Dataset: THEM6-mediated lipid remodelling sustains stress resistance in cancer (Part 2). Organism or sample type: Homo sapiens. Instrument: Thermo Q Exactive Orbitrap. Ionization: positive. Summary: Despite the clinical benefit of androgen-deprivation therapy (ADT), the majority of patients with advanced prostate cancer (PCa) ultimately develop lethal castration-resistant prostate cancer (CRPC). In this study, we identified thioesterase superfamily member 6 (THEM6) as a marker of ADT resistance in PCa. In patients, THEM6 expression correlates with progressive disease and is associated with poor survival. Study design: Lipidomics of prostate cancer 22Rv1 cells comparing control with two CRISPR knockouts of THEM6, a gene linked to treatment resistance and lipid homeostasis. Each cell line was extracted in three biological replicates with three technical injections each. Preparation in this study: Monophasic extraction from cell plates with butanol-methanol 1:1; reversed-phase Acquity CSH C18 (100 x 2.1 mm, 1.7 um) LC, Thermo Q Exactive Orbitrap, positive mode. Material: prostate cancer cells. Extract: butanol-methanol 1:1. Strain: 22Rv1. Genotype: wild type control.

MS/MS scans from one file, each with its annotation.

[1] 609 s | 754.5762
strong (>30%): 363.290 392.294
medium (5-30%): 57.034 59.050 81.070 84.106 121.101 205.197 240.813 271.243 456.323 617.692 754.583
Composition C43H81NO7P+; not identified further. Class: Glycerophospholipids. Estimated probability 1.00.
Peak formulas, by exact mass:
  57.034 = C3H5O+
  59.050 = C3H7O+
  81.070 = C6H9+
  121.101 = C9H13+
  271.243 = C20H31+
  363.290 = C23H39O3+
  456.323 = C25H47NO4P+
  754.583 = C43H81NO7P+ (precursor)

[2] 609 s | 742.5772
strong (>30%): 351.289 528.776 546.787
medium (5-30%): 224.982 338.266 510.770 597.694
No confident match or formula.

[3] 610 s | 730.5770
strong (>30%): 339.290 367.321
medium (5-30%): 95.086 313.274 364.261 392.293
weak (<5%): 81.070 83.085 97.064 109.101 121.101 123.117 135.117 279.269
Composition C41H81NO7P+; not identified further. Class: Glycerophospholipids. Estimated probability 0.99.
Peak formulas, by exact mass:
  81.070 = C6H9+
  95.086 = C7H11+
  121.101 = C9H13+
  313.274 = C19H37O3+
  339.290 = C21H39O3+
  364.261 = C18H39NO4P+
  367.321 = C23H43O3+
  392.293 = C20H43NO4P+
